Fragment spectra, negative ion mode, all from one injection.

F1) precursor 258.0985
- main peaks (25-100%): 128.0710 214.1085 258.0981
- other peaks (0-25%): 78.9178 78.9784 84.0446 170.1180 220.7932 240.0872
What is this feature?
Best ion formula, uncertain: C11H16NO6-. Confidence 0.52. tR 1.4 min. CE 57.
Chance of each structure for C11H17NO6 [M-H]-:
  2-(oxane-2-carbonylamino)pentanedioic acid, O=C(O)CCC(NC(=O)C1CCCCO1)C(=O)O: 5%
  O=C(O)CCC(C(=O)O)N1CCCCC1C(=O)O (in silico): 4%
  2-[(2-methyloxolane-2-carbonyl)amino]pentanedioic acid, CC1(C(=O)NC(CCC(=O)O)C(=O)O)CCCO1: 4%
  other: 87%
Peaks:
  84.0446 C4H6NO-
  128.0710 C6H10NO2-
  170.1180 C9H16NO2- (loss of C2O4)
  214.1085 C10H16NO4- (loss of CO2)
  240.0872 C11H14NO5- (loss of H2O)
  258.0981 precursor

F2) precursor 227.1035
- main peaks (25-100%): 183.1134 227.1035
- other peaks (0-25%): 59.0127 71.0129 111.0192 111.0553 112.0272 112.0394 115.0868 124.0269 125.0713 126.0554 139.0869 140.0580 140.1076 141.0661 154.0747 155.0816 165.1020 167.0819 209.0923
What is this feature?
Composition C10H15N2O4-; not identified further. Confidence 1.00. tR 1.2 min. CE 57.
Peaks:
  59.0127 C2H3O2-
  71.0129 C3H3O2-
  111.0192 C4H3N2O2-
  111.0553 C5H7N2O-
  112.0394 C5H6NO2-
  115.0868 C5H11N2O-
  125.0713 C6H9N2O-
  126.0554 C6H8NO2-
  139.0869 C7H11N2O- (loss of C3H4O3)
  140.1076 C8H14NO- (loss of C2HNO3)
  141.0661 C6H9N2O2- (loss of C4H6O2)
  155.0816 C7H11N2O2- (loss of C3H4O2)
  165.1020 C9H13N2O- (loss of CH2O3)
  167.0819 C8H11N2O2- (loss of C2H4O2)
  183.1134 C9H15N2O2- (loss of CO2)
  209.0923 C10H13N2O3- (loss of H2O)
  227.1035 precursor

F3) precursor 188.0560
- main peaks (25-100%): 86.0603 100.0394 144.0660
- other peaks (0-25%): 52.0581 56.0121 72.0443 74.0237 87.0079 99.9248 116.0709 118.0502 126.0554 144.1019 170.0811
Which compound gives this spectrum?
Composition C7H10NO5-; not identified further. Confidence 1.00. tR 1.3 min. CE 57.
Peaks:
  72.0443 C3H6NO-
  74.0237 C2H4NO2-
  86.0603 C4H8NO-
  87.0079 C3H3O3-
  100.0394 C4H6NO2- (loss of C3H4O3)
  116.0709 C5H10NO2- (loss of C2O3)
  118.0502 C4H8NO3- (loss of C3H2O2)
  126.0554 C6H8NO2- (loss of CH2O3)
  144.0660 C6H10NO3- (loss of CO2)

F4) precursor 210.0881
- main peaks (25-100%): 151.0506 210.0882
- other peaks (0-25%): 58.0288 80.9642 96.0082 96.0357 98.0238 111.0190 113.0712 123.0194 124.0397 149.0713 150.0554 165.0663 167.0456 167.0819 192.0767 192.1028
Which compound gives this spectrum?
Composition C9H12N3O3-; not identified further. Likely class: Carboxylic acids and derivatives. Confidence 0.93. tR 1.4 min. CE 57.
Peaks:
  58.0288 C2H4NO-
  96.0082 C4H2NO2-
  98.0238 C4H4NO2-
  113.0712 C5H9N2O- (loss of C4H3NO2)
  123.0194 C5H3N2O2- (loss of C4H9NO)
  149.0713 C8H9N2O- (loss of CH3NO2)
  150.0554 C8H8NO2- (loss of CH4N2O)
  151.0506 C7H7N2O2- (loss of C2H5NO)
  165.0663 C8H9N2O2- (loss of CH3NO)
  167.0819 C8H11N2O2- (loss of HNCO)
  192.0767 C9H10N3O2- (loss of H2O)
  210.0882 precursor

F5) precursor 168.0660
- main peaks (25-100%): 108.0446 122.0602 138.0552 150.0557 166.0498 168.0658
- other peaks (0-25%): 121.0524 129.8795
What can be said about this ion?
C8H11NO3, seen as [M-H]-. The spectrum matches pyridoxine, c1(CO)c(CO)cnc(C)c1O (MSI level 2). tR 1.1 min. CE 57.
Peaks:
  108.0446 C6H6NO- (loss of C2H4O2)
  122.0602 C7H8NO- (loss of CH2O2)
  138.0552 C7H8NO2- (loss of CH2O)
  150.0557 C8H8NO2- (loss of H2O)
  168.0658 precursor

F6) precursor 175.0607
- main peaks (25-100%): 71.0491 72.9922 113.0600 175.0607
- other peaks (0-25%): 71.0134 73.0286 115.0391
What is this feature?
Composition C7H11O5-; not identified further. Confidence 1.00. tR 1.2 min. CE 57.
Peaks:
  71.0134 C3H3O2-
  71.0491 C4H7O-
  72.9922 C2HO3-
  73.0286 C3H5O2-
  113.0600 C6H9O2- (loss of CH2O3)
  115.0391 C5H7O3- (loss of C2H4O2)
  175.0607 precursor

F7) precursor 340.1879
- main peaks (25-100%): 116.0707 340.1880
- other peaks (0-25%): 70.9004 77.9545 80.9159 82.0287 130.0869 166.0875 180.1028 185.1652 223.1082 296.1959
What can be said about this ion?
Composition C16H26N3O5-; not identified further. Confidence 0.99. tR 1.3 min. CE 57.
Peaks:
  82.0287 C4H4NO-
  116.0707 C5H10NO2-
  130.0869 C6H12NO2-
  166.0875 C9H12NO2-
  180.1028 C10H14NO2-
  185.1652 C10H21N2O-
  223.1082 C11H15N2O3-
  296.1959 C15H26N3O3- (loss of CO2)
  340.1880 precursor

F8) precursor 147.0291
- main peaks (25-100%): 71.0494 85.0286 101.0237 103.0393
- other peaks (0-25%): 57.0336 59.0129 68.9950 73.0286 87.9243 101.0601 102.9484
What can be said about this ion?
Composition C5H7O5-; not identified further. Confidence 1.00. tR 1.1 min. CE 57.
Peaks:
  57.0336 C3H5O- (loss of C2H2O4)
  59.0129 C2H3O2- (loss of C3H4O3)
  73.0286 C3H5O2- (loss of C2H2O3)
  85.0286 C4H5O2- (loss of CH2O3)
  101.0237 C4H5O3- (loss of CH2O2)
  103.0393 C4H7O3- (loss of CO2)

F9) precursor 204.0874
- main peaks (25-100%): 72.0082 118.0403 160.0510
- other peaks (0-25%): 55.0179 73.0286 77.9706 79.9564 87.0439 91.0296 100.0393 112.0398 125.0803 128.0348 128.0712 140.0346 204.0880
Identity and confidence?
Composition C8H14NO5-; not identified further. Confidence 0.97. tR 1.3 min. CE 57.
Chance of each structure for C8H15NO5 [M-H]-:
  COC(=O)C(C)NC(C(=O)O)C(C)O (in silico): 10%
  CCC(NC(C(=O)O)C(C)O)C(=O)O: 9%
  other: 81%
Peaks:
  55.0179 C3H3O-
  72.0082 C2H2NO2-
  87.0439 C4H7O2-
  100.0393 C4H6NO2-
  128.0348 C5H6NO3- (loss of C3H8O2)
  128.0712 C6H10NO2- (loss of C2H4O3)
  140.0346 C6H6NO3- (loss of C2H8O2)
  204.0880 precursor

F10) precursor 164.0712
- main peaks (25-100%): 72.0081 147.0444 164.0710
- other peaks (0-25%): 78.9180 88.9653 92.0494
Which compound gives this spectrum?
Composition C9H10NO2-; not identified further. Likely class: Carboxylic acids and derivatives. Confidence 1.00. tR 1.3 min. CE 57.
Peaks:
  72.0081 C2H2NO2- (loss of C7H8)
  147.0444 C9H7O2- (loss of NH3)
  164.0710 precursor

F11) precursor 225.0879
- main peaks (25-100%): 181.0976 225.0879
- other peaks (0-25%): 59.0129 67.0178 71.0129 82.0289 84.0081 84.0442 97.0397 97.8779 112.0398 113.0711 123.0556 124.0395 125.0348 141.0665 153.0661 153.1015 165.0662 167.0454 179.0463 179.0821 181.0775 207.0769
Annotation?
Composition C10H13N2O4-; not identified further. Confidence 1.00. tR 1.4 min. CE 57.
Peaks:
  59.0129 C2H3O2-
  67.0178 C4H3O-
  71.0129 C3H3O2-
  84.0081 C3H2NO2-
  84.0442 C4H6NO-
  97.0397 C4H5N2O-
  112.0398 C5H6NO2-
  113.0711 C5H9N2O-
  123.0556 C6H7N2O-
  125.0348 C5H5N2O2-
  153.0661 C7H9N2O2- (loss of C3H4O2)
  165.0662 C8H9N2O2- (loss of C2H4O2)
  167.0454 C7H7N2O3- (loss of C3H6O)
  179.0463 C8H7N2O3- (loss of C2H6O)
  179.0821 C9H11N2O2- (loss of CH2O2)
  181.0976 C9H13N2O2- (loss of CO2)
  207.0769 C10H11N2O3- (loss of H2O)
  225.0879 precursor

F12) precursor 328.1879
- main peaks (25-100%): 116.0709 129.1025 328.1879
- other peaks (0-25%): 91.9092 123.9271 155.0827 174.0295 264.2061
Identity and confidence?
Composition C15H26N3O5-; not identified further. Confidence 0.94. tR 1.1 min. CE 57.
Peaks:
  116.0709 C5H10NO2-
  129.1025 C6H13N2O-
  155.0827 C7H11N2O2-
  328.1879 precursor

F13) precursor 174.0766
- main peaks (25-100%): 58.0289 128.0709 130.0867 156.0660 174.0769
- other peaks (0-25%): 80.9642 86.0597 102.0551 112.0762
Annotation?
Composition C7H12NO4-; not identified further. Confidence 1.00. tR 1.1 min. CE 57.
Peaks:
  58.0289 C2H4NO-
  86.0597 C4H8NO- (loss of C3H4O3)
  102.0551 C4H8NO2- (loss of C3H4O2)
  112.0762 C6H10NO- (loss of CH2O3)
  128.0709 C6H10NO2- (loss of CH2O2)
  130.0867 C6H12NO2- (loss of CO2)
  156.0660 C7H10NO3- (loss of H2O)
  174.0769 precursor

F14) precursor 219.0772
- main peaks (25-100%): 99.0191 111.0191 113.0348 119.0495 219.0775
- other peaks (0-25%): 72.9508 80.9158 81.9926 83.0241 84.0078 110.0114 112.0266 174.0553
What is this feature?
Composition C11H11N2O3-; not identified further. May be an in-source fragment. Confidence 1.00. tR 1.3 min. CE 57.
Peaks:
  81.9926 C3NO2-
  83.0241 C3H3N2O-
  84.0078 C3H2NO2-
  99.0191 C3H3N2O2-
  111.0191 C4H3N2O2-
  113.0348 C4H5N2O2-
  119.0495 C8H7O-
  174.0553 C10H8NO2- (loss of CH3NO)
  219.0775 precursor

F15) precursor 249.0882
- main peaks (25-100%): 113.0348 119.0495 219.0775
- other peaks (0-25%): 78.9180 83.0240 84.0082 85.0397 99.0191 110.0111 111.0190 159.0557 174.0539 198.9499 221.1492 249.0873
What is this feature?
Composition C12H13N2O4-; not identified further. Likely class: Carboxylic acids and derivatives. Confidence 0.99. tR 1.4 min. CE 57.
Peaks:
  84.0082 C3H2NO2-
  85.0397 C3H5N2O-
  99.0191 C3H3N2O2-
  111.0190 C4H3N2O2-
  113.0348 C4H5N2O2-
  119.0495 C8H7O-
  219.0775 C11H11N2O3- (loss of CH2O)
  249.0873 precursor

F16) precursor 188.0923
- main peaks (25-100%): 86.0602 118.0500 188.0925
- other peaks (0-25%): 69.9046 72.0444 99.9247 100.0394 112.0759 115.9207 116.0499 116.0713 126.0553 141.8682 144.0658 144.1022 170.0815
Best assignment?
Ion C8H14NO4-, likely [M-H]- of C8H15NO4; structure open. Confidence 0.99. tR 1.4 min. CE 57.
Chance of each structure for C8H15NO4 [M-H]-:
  2 -(Butylamido)-4-hydroxybutanoic acid, CCCC(=O)NC(CCO)C(=O)O: 20%
  4-hydroxy-2-(2-methylpropanoylamino)butanoic acid, CC(C)C(=O)NC(CCO)C(=O)O (in silico): 3%
  other: 77%
Peaks:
  72.0444 C3H6NO-
  86.0602 C4H8NO-
  100.0394 C4H6NO2- (loss of C4H8O2)
  112.0759 C6H10NO- (loss of C2H4O3)
  118.0500 C4H8NO3- (loss of C4H6O)
  126.0553 C6H8NO2- (loss of C2H6O2)
  144.0658 C6H10NO3- (loss of C2H4O)
  144.1022 C7H14NO2- (loss of CO2)
  170.0815 C8H12NO3- (loss of H2O)
  188.0925 precursor

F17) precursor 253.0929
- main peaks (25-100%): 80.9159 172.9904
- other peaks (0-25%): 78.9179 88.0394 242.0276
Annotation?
Unassigned. tR 1.4 min. CE 57.

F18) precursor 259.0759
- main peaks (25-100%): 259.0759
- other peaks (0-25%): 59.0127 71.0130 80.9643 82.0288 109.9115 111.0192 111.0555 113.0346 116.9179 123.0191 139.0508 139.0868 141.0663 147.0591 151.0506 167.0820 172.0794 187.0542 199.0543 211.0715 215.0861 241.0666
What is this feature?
Composition C10H15N2O4S-; not identified further. Confidence 1.00. tR 1.1 min. CE 57.
Peaks:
  59.0127 C2H3O2-
  71.0130 C3H3O2-
  80.9643 HO3S-
  82.0288 C4H4NO-
  111.0192 C4H3N2O2-
  111.0555 C5H7N2O-
  113.0346 C4H5N2O2-
  123.0191 C5H3N2O2-
  139.0508 C6H7N2O2-
  139.0868 C7H11N2O-
  141.0663 C6H9N2O2-
  147.0591 C5H11N2OS-
  151.0506 C7H7N2O2-
  167.0820 C8H11N2O2- (loss of C2H4O2S)
  172.0794 C8H14NOS- (loss of C2HNO3)
  187.0542 C7H11N2O2S- (loss of C3H4O2)
  199.0543 C8H11N2O2S- (loss of C2H4O2)
  211.0715 C9H11N2O4- (loss of CH4S)
  215.0861 C9H15N2O2S- (loss of CO2)
  259.0759 precursor

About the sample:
Instrument: Thermo Q Exactive HF hybrid Orbitrap
Material: bacterial growth medium
Dose: 20 µM
Treatment: Enalaprilmaleate
Run type: medium control
Medium: Brain Heart Infusion
Sample metadata: sample source: bacterial growth media
Study: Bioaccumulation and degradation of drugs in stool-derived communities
